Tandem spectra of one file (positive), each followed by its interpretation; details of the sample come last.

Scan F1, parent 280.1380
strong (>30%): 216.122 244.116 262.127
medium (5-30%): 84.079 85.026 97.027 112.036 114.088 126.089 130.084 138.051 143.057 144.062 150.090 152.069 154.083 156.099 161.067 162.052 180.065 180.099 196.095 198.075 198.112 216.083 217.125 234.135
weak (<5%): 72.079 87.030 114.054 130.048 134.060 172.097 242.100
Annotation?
Likely formula C11H21NO7 ([M+H]+, ion C11H22NO7+). Likely class: Carboxylic acids and derivatives. Elutes at 0.3 min.
Peak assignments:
- 262.127 C11H20NO6+ (loss of H2O)
- 244.116 C11H18NO5+ (loss of 2 H2O)
- 216.122 C10H18NO4+ (loss of CH2O2 + H2O)
- 216.083 C9H14NO5+ (loss of C2H8O2)
- 198.112 C10H16NO3+ (loss of CH6O4)
- 198.075 C9H12NO4+ (loss of C2H10O3)
- 196.095 C10H14NO3+ (loss of CH8O4)
- 180.099 C10H14NO2+ (loss of CH8O5)
- 180.065 C9H10NO3+ (loss of C2H12O4)
- 162.052 C9H8NO2+ (loss of C2H14O5)
- 154.083 C8H12NO2+ (loss of C3H10O5)
- 152.069 C8H10NO2+ (loss of C3H12O5)
- 150.090 C9H12NO+ (loss of C2H10O6)
- 134.060 C8H8NO+ (loss of C3H14O6)
- 130.084 C6H12NO2+ (loss of C5H10O5)
- 130.048 C5H8NO3+ (loss of C6H14O4)
- 114.054 C5H8NO2+ (loss of C6H14O5)
- 97.027 C5H5O2+ (loss of C6H17NO5)
- 85.026 C4H5O2+ (loss of C7H17NO5)
- 84.079 C5H10N+ (loss of C6H12O7)
- 72.079 C4H10N+
Structure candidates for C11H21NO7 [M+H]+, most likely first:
- CC(C)C(NCC(=O)C(O)C(O)C(O)CO)C(=O)O 0.22
- N-(1-Deoxy-1-fructosyl)valine, CC(C)C(NCC1(O)OC(CO)C(O)C1O)C(=O)O 0.20
- N-(1-deoxy-fructopyranos-1-yl)-valine betaine, CC(C)C(NCC1(O)OCC(O)C(O)C1O)C(=O)O 0.19
- CC(C)C(NC(C=O)C(O)C(O)C(O)CO)C(=O)O 0.08
- none of these 0.31

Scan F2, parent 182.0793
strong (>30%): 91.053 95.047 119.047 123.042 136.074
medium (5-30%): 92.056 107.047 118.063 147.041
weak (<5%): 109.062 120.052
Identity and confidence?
[M+H]+ of Tyrosine (C9H11NO3); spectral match. NC(Cc1ccc(O)cc1)C(=O)O Isomers are not excluded. Compound class: Carboxylic acids and derivatives. Elutes at 0.3 min.
Peak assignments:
- 147.041 C9H7O2+ (loss of H2O + NH3)
- 136.074 C8H10NO+ tyrosine immonium
- 123.042 C7H7O2+ (loss of C2H5NO)
- 119.047 C8H7O+ (loss of CH5NO2)
- 118.063 C8H8N+ (loss of CH2O2 + H2O)
- 107.047 C7H7O+ hydroxybenzyl
- 95.047 C6H7O+ (piece *c1ccc(O)cc1)
- 91.053 C7H7+ benzyl/tropylium

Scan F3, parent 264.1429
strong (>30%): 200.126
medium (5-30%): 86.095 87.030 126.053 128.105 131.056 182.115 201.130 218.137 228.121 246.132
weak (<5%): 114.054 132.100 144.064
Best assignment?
Likely formula C11H21NO6 ([M+H]+, ion C11H22NO6+). Likely class: Carboxylic acids and derivatives. Elutes at 0.4 min.
Peak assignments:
- 246.132 C11H20NO5+ (loss of H2O)
- 228.121 C11H18NO4+ (loss of 2 H2O)
- 218.137 C10H20NO4+ (loss of CH2O2)
- 200.126 C10H18NO3+ (loss of CH2O2 + H2O)
- 182.115 C10H16NO2+ (loss of CH6O4)
- 144.064 C6H10NO3+ (loss of C5H12O3)
- 132.100 C6H14NO2+ (loss of C5H8O4)
- 128.105 C7H14NO+ (loss of C4H8O5)
- 126.053 C6H8NO2+ (loss of C5H14O4)
- 114.054 C5H8NO2+ (loss of C6H14O4)
- 86.095 C5H12N+ (loss of C6H10O6)
Structure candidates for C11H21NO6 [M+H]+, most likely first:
- CC(C)CC(NCC(=O)C(O)C(O)CO)C(=O)O 0.19
- CC(C)CC(NCC1(O)OCC(O)C1O)C(=O)O (in silico) 0.16
- none of these 0.65

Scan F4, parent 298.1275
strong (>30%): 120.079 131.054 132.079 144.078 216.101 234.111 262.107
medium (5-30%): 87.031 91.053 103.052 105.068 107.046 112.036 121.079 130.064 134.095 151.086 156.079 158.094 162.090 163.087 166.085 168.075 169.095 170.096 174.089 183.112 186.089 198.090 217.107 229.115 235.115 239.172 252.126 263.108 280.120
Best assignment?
Likely formula C14H19NO6 ([M+H]+, ion C14H20NO6+). Likely class: Carboxylic acids and derivatives. Elutes at 0.5 min.
Peak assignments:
- 262.107 C14H16NO4+ (loss of 2 H2O)
- 234.111 C13H16NO3+ (loss of CH2O2 + H2O)
- 216.101 C13H14NO2+ (loss of CH6O4)
- 198.090 C13H12NO+ (loss of CH8O5)
- 186.089 C12H12NO+ (loss of C2H8O5)
- 174.089 C11H12NO+ (loss of C3H8O5)
- 166.085 C9H12NO2+ (loss of C5H8O4)
- 162.090 C10H12NO+ (loss of C4H8O5)
- 158.094 C11H12N+ (loss of C3H8O6)
- 156.079 C11H10N+ (loss of C3H10O6)
- 144.078 C10H10N+ (loss of C4H10O6)
- 134.095 C9H12N+ (loss of C5H8O6)
- 132.079 C9H10N+ (loss of C5H10O6)
- 130.064 C9H8N+ (loss of C5H12O6)
- 120.079 C8H10N+ (loss of C6H10O6)
- 105.068 C8H9+ (loss of C6H11NO6)
- 103.052 C8H7+ (loss of C6H13NO6)
- 91.053 C7H7+
Structure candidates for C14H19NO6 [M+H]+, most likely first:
- O=C(O)C(Cc1ccccc1)NCC1(O)OCC(O)C1O 0.28
- O=CC(NC(Cc1ccccc1)C(=O)O)C(O)C(O)CO (in silico) 0.05
- O=C(O)C(Cc1ccccc1)N=CC(O)C(O)C(O)CO (in silico) 0.03
- none of these 0.64

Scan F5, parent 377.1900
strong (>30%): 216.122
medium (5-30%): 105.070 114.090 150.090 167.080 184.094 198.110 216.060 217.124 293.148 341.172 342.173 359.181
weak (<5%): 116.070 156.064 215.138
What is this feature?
Likely formula C16H28N2O8 ([M+H]+, ion C16H29N2O8+). Likely class: Carboxylic acids and derivatives. Elutes at 0.6 min.
Peak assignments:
- 359.181 C16H27N2O7+ (loss of H2O)
- 293.148 C15H21N2O4+ (loss of CH8O4)
- 216.122 C10H18NO4+ (loss of C6H11NO4)
- 215.138 C10H19N2O3+ (loss of C6H10O5)
- 198.110 C10H16NO3+ (loss of C6H13NO5)
- 184.094 C9H14NO3+ (loss of C7H15NO5)
- 167.080 C8H11N2O2+
- 156.064 C7H10NO3+
- 150.090 C9H12NO+
- 116.070 C5H10NO2+
- 114.090 C6H12NO+
Structure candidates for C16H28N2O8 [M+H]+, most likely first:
- CC(C)C(NCC(=O)C(O)C(O)C(O)CO)C(=O)N1CCCC1C(=O)O (in silico) 0.14
- none of these 0.86

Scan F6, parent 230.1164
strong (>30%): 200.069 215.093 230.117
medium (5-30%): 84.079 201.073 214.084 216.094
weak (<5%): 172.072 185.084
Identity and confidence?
Likely formula C14H15NO2 ([M+H]+, ion C14H16NO2+). Elutes at 0.7 min.
Peak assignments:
- 230.117 precursor
- 214.084 C13H12NO2+ (loss of CH4)
- 200.069 C12H10NO2+ (loss of C2H6)
- 84.079 C5H10N+ (loss of C9H6O2)

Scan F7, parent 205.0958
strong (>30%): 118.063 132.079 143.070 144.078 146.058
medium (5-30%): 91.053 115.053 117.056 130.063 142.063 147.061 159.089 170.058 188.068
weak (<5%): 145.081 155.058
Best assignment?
[M+H]+, C11H12N2O2, OC(=O)C(N)Cc1c[nH]c2ccccc12, Tryptophan [level 2]. Compound class: Organoheterocyclic compounds / Indoles and derivatives. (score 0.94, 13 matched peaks). Elutes at 0.9 min.
Peak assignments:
- 188.068 C11H10NO2+ (loss of NH3)
- 170.058 C11H8NO+ (loss of H2O + NH3)
- 159.089 C10H11N2+ tryptophan immonium
- 146.058 C9H8NO+ (loss of C2H5NO)
- 144.078 C10H10N+ (loss of CH3NO2)
- 142.063 C10H8N+ (loss of CH5NO2)
- 132.079 C9H10N+ (piece *Cc1c[nH]c2ccccc12)
- 130.063 C9H8N+ indolylmethyl (quinolinium)
- 118.063 C8H8N+ (piece *c1c[nH]c2ccccc12)
- 115.053 C9H7+ (loss of C2H6N2O2)
- 91.053 C7H7+ (loss of C4H6N2O2)

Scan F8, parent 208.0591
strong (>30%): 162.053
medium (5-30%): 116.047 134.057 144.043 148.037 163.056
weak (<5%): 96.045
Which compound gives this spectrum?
Likely formula C10H9NO4 ([M+H]+, ion C10H10NO4+). Likely class: Indoles and derivatives. Elutes at 1.5 min.
Peak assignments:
- 162.053 C9H8NO2+ (loss of CH2O2)
- 148.037 C8H6NO2+ (loss of C2H4O2)
- 144.043 C9H6NO+ (loss of CH2O2 + H2O)
- 116.047 C8H6N+ (loss of C2H4O4)
- 96.045 C5H6NO+ (loss of C5H4O3)
Structure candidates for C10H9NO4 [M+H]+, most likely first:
- 2-(7-hydroxy-2-oxo-1,3-dihydroindol-3-yl)acetic acid, O=C(O)CC1C(=O)Nc2c(O)cccc21 0.14
- 2-(6-hydroxy-2-oxo-1,3-dihydroindol-3-yl)acetic acid, O=C(O)CC1C(=O)Nc2cc(O)ccc21 0.05
- 2-(5-hydroxy-2-oxo-1,3-dihydroindol-3-yl)acetic acid, O=C(O)CC1C(=O)Nc2ccc(O)cc21 (in silico) 0.03
- none of these 0.78

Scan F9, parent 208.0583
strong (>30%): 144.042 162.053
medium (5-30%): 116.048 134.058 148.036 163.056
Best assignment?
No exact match. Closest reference: 2-oxo-1,2,3,4-tetrahydroquinoline-4-carboxylic acid, O=C1CC(C(=O)O)c2ccccc2N1 ([M+H]+ 192.0655), shifted by +15.9949 (+O). Formula C10H9NO4, [M+H]+. Reads as an extra oxygen (hydroxylated or oxidized form). The formula is firmer than the structure. Elutes at 1.6 min.
Peak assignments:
- 162.053 C9H8NO2+ (loss of CH2O2)
- 144.042 C9H6NO+ (loss of CH2O2 + H2O)
- 134.058 C8H8NO+ (loss of C2H2O3)

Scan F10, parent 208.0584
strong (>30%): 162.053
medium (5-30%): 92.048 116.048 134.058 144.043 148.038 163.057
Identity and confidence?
Likely formula C10H9NO4 ([M+H]+, ion C10H10NO4+). Likely class: Indoles and derivatives. Elutes at 1.6 min.
Peak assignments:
- 162.053 C9H8NO2+ (loss of CH2O2)
- 148.038 C8H6NO2+ (loss of C2H4O2)
- 144.043 C9H6NO+ (loss of CH2O2 + H2O)
- 134.058 C8H8NO+ (loss of C2H2O3)
- 116.048 C8H6N+ (loss of C2H4O4)
- 92.048 C6H6N+ (loss of C4H4O4)
Structure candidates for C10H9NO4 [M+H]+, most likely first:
- 2-(7-hydroxy-2-oxo-1,3-dihydroindol-3-yl)acetic acid, O=C(O)CC1C(=O)Nc2c(O)cccc21 0.14
- 2-(6-hydroxy-2-oxo-1,3-dihydroindol-3-yl)acetic acid, O=C(O)CC1C(=O)Nc2cc(O)ccc21 0.05
- 2-(5-hydroxy-2-oxo-1,3-dihydroindol-3-yl)acetic acid, O=C(O)CC1C(=O)Nc2ccc(O)cc21 (in silico) 0.03
- none of these 0.78

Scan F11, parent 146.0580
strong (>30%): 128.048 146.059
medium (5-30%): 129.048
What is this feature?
Composition C9H8NO+; not identified further. Elutes at 2.9 min.
Peak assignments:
- 146.059 precursor
- 128.048 C9H6N+ (loss of H2O)

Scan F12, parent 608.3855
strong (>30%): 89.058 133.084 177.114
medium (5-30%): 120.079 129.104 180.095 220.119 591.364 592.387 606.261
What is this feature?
Composition C26H58NO14+; not identified further. Likely class: Organooxygen compounds. Elutes at 3.4 min.
Peak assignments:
- 133.084 C6H13O3+
- 89.058 C4H9O2+

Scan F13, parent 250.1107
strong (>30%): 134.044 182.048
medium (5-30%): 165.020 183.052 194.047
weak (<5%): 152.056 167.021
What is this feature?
Likely formula C11H15N5S ([M+H]+, ion C11H16N5S+). Likely class: Imidazopyrimidines. Elutes at 4.5 min.
Peak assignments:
- 194.047 C7H8N5S+ (loss of C4H8)
- 182.048 C6H8N5S+ (loss of C5H8)
- 165.020 C6H5N4S+ (loss of C5H11N)
- 134.044 C5H4N5+ (loss of C6H12S)
Structure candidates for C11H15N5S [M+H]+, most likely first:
- N-(3-methylbut-2-enyl)-2-methylsulfanyl-7H-purin-6-amine, CSc1nc(NCC=C(C)C)c2[nH]cnc2n1 0.34
- none of these 0.66

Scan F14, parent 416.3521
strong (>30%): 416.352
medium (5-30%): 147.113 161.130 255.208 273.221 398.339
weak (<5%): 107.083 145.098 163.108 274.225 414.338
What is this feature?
[M+H]+ of C27H45NO2. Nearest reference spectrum Tomatidine, CC1CCC2(NC1)OC1CC3C4CCC5CC(O)CCC5(C)C4CCC3(C)C1C2C; the fit is partial, so an isomer is as likely. Compound class: Lipids and lipid-like molecules > Steroids and steroid derivatives. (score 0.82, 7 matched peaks). Elutes at 5.1 min.
Peak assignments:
- 416.352 precursor
- 398.339 C27H44NO+ (loss of H2O)
- 273.221 C19H29O+ (loss of C8H17NO)
- 255.208 C19H27+ (loss of C8H19NO2)
- 161.130 C12H17+
- 107.083 C8H11+

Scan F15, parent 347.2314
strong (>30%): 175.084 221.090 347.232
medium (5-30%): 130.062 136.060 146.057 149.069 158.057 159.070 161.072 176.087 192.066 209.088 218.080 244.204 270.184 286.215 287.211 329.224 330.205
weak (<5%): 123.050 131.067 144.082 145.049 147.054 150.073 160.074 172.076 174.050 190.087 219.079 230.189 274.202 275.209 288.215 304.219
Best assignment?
Likely formula C20H30N2O3 ([M+H]+, ion C20H31N2O3+). Elutes at 5.2 min.
Peak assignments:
- 347.232 precursor
- 330.205 C20H28NO3+ (loss of NH3)
- 287.211 C18H27N2O+ (loss of C2H4O2)
- 286.215 C19H28NO+ (loss of CH3NO2)
- 275.209 C17H27N2O+ (loss of C3H4O2)
- 270.184 C18H24NO+ (loss of C2H7NO2)
- 244.204 C17H26N+ (loss of C3H5NO3)
- 230.189 C16H24N+ (loss of C4H7NO3)
- 221.090 C11H13N2O3+ (loss of C9H18)
- 218.080 C12H12NO3+ (loss of C8H19N)
- 209.088 C10H13N2O3+ (loss of C10H18)
- 175.084 C10H11N2O+ (loss of C10H20O2)
- 160.074 C10H10NO+ (loss of C10H21NO2)
- 158.057 C10H8NO+ (loss of C10H23NO2)
- 149.069 C8H9N2O+ (loss of C12H22O2)
- 147.054 C8H7N2O+

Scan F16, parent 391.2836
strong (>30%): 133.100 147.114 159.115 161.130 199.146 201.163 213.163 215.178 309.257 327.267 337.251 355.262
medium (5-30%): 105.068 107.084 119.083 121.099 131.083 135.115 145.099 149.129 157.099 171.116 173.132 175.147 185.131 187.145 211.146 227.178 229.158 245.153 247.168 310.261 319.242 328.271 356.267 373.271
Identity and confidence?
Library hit: 12-Ketolithocholic acid; C24H38O4; [M+H]+; C(CC(C)C1CCC2C3CCC4CC(O)CCC4(C)C3CC(=O)C12C)C(=O)O. Class: Steroids and steroid derivatives. Elutes at 5.4 min.
Peak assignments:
- 373.271 C24H37O3+ (loss of H2O)
- 355.262 C24H35O2+ (loss of 2 H2O)
- 337.251 C24H33O+ (loss of 3 H2O)
- 327.267 C23H35O+ (loss of CH2O2 + H2O)
- 309.257 C23H33+ (loss of CH6O4)
- 247.168 C16H23O2+ (loss of C8H16O2)
- 245.153 C16H21O2+ (loss of C8H18O2)
- 229.158 C16H21O+ (loss of C8H18O3)
- 227.178 C17H23+ (loss of C7H16O4)
- 215.178 C16H23+ (loss of C8H16O4)
- 213.163 C16H21+ (loss of C8H18O4)
- 211.146 C16H19+ (loss of C8H20O4)
- 201.163 C15H21+ (loss of C9H18O4)
- 199.146 C15H19+ (loss of C9H20O4)
- 187.145 C14H19+
- 185.131 C14H17+
- 175.147 C13H19+
- 173.132 C13H17+
- 171.116 C13H15+
- 161.130 C12H17+
- 159.115 C12H15+
- 157.099 C12H13+
- 147.114 C11H15+
- 145.099 C11H13+
- 135.115 C10H15+
- 133.100 C10H13+
- 131.083 C10H11+
- 121.099 C9H13+
- 119.083 C9H11+
- 107.084 C8H11+
- 105.068 C8H9+

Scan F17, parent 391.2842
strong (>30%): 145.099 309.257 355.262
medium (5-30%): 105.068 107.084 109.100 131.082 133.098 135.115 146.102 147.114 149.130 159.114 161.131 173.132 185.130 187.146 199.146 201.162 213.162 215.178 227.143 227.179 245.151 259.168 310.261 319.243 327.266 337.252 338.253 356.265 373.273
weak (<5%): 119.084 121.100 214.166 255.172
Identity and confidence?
C24H38O4, seen as [M+H]+. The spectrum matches 12-Ketolithocholic acid, CC(CCC(=O)O)C1CCC2C3CCC4CC(O)CCC4(C)C3CC(=O)C12C (MSI level 2). (Lipids and lipid-like molecules / Steroids and steroid derivatives). Elutes at 5.6 min.
Peak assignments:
- 373.273 C24H37O3+ (loss of H2O)
- 355.262 C24H35O2+ (loss of 2 H2O)
- 337.252 C24H33O+ (loss of 3 H2O)
- 327.266 C23H35O+ (loss of CH2O2 + H2O)
- 309.257 C23H33+ (loss of CH6O4)
- 259.168 C17H23O2+ (loss of C7H16O2)
- 245.151 C16H21O2+ (loss of C8H18O2)
- 215.178 C16H23+ (loss of C8H16O4)
- 213.162 C16H21+ (loss of C8H18O4)
- 201.162 C15H21+ (loss of C9H18O4)
- 199.146 C15H19+ (loss of C9H20O4)
- 187.146 C14H19+
- 185.130 C14H17+
- 173.132 C13H17+
- 161.131 C12H17+
- 159.114 C12H15+
- 149.130 C11H17+
- 147.114 C11H15+
- 145.099 C11H13+
- 135.115 C10H15+
- 133.098 C10H13+
- 121.100 C9H13+
- 119.084 C9H11+
- 109.100 C8H13+
- 107.084 C8H11+
- 105.068 C8H9+

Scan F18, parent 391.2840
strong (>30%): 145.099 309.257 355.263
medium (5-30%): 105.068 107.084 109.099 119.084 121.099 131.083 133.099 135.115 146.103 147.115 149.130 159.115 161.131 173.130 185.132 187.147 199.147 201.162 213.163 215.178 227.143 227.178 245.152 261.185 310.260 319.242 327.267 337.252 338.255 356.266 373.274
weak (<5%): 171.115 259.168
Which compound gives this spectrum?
12-Ketolithocholic acid, C24H38O4, [M+H]+, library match (level 2). SMILES C1(=O)CC2C(CCC3CC(O)CCC32C)C2CCC(C(C)CCC(=O)O)C12C. Compound class: Lipids and lipid-like molecules > Steroids and steroid derivatives. Elutes at 5.6 min.
Peak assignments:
- 337.252 C24H33O+ (loss of 3 H2O)
- 327.267 C23H35O+ (loss of CH2O2 + H2O)
- 319.242 C24H31+ (loss of H8O4)
- 309.257 C23H33+ (loss of CH6O4)
- 259.168 C17H23O2+ (loss of C7H16O2)
- 245.152 C16H21O2+ (loss of C8H18O2)
- 227.178 C17H23+ (loss of C7H16O4)
- 215.178 C16H23+ (loss of C8H16O4)
- 213.163 C16H21+ (loss of C8H18O4)
- 201.162 C15H21+ (loss of C9H18O4)
- 199.147 C15H19+ (loss of C9H20O4)
- 187.147 C14H19+
- 185.132 C14H17+
- 173.130 C13H17+
- 171.115 C13H15+
- 161.131 C12H17+
- 159.115 C12H15+
- 149.130 C11H17+
- 147.115 C11H15+
- 145.099 C11H13+
- 135.115 C10H15+
- 133.099 C10H13+
- 131.083 C10H11+
- 121.099 C9H13+
- 119.084 C9H11+
- 109.099 C8H13+
- 107.084 C8H11+
- 105.068 C8H9+

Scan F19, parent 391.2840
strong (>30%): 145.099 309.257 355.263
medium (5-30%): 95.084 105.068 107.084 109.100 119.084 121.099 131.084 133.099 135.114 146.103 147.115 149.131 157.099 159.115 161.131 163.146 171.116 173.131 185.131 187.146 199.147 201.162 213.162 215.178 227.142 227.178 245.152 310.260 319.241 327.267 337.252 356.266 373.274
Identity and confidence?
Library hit: 12-Ketolithocholic acid; C24H38O4; [M+H]+; CC(CCC(=O)O)C1CCC2C3CCC4CC(O)CCC4(C)C3CC(=O)C12C. Belongs to Lipids and lipid-like molecules > Steroids and steroid derivatives. Elutes at 5.6 min.
Peak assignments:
- 355.263 C24H35O2+ (loss of 2 H2O)
- 337.252 C24H33O+ (loss of 3 H2O)
- 327.267 C23H35O+ (loss of CH2O2 + H2O)
- 319.241 C24H31+ (loss of H8O4)
- 309.257 C23H33+ (loss of CH6O4)
- 245.152 C16H21O2+ (loss of C8H18O2)
- 227.178 C17H23+ (loss of C7H16O4)
- 215.178 C16H23+ (loss of C8H16O4)
- 213.162 C16H21+ (loss of C8H18O4)
- 201.162 C15H21+ (loss of C9H18O4)
- 199.147 C15H19+ (loss of C9H20O4)
- 187.146 C14H19+
- 185.131 C14H17+
- 173.131 C13H17+
- 171.116 C13H15+
- 163.146 C12H19+
- 161.131 C12H17+
- 159.115 C12H15+
- 157.099 C12H13+
- 149.131 C11H17+
- 147.115 C11H15+
- 145.099 C11H13+
- 135.114 C10H15+
- 133.099 C10H13+
- 131.084 C10H11+
- 121.099 C9H13+
- 119.084 C9H11+
- 109.100 C8H13+
- 107.084 C8H11+
- 105.068 C8H9+
- 95.084 C7H11+

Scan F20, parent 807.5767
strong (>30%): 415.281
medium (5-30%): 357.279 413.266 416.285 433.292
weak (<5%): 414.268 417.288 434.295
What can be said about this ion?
Composition C48H80NaO8+; not identified further. Likely class: Steroids and steroid derivatives. Elutes at 6.0 min.
Peak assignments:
- 433.292 C26H41O5+
- 413.266 C26H37O4+

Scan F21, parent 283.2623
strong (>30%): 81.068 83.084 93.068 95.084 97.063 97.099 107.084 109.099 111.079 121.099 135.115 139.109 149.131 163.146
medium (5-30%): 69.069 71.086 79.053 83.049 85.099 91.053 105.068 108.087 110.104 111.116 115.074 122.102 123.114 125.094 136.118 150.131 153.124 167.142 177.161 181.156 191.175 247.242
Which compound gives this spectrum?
Composition C18H35O2+; not identified further. Likely class: Fatty Acyls. Elutes at 7.1 min.
Peak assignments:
- 181.156 C12H21O+ (loss of C6H14O)
- 167.142 C11H19O+ (loss of C7H16O)
- 149.131 C11H17+ (loss of C7H18O2)
- 139.109 C9H15O+ (loss of C9H20O)
- 135.115 C10H15+ (loss of C8H20O2)
- 125.094 C8H13O+ (loss of C10H22O)
- 123.114 C9H15+ (loss of C9H20O2)
- 121.099 C9H13+ (loss of C9H22O2)
- 115.074 C6H11O2+ (loss of C12H24)
- 111.116 C8H15+ (loss of C10H20O2)
- 111.079 C7H11O+ (loss of C11H24O)
- 109.099 C8H13+ (loss of C10H22O2)
- 107.084 C8H11+ (loss of C10H24O2)
- 105.068 C8H9+ (loss of C10H26O2)
- 97.099 C7H13+ (loss of C11H22O2)
- 97.063 C6H9O+ (loss of C12H26O)
- 95.084 C7H11+ (loss of C11H24O2)
- 93.068 C7H9+ (loss of C11H26O2)
- 91.053 C7H7+ (loss of C11H28O2)
- 85.099 C6H13+ (loss of C12H22O2)
- 83.084 C6H11+
- 83.049 C5H7O+
- 81.068 C6H9+
- 79.053 C6H7+
- 71.086 C5H11+
- 69.069 C5H9+

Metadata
Organism or sample type: Homo sapiens
MS platform: impact
Treatment: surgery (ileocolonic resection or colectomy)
Clinical group: ulcerative colitis
Material: feces
Project: SEED Grants - IBD Fecal
Keywords: GNPS, IBD, Fecal, Metabolomics
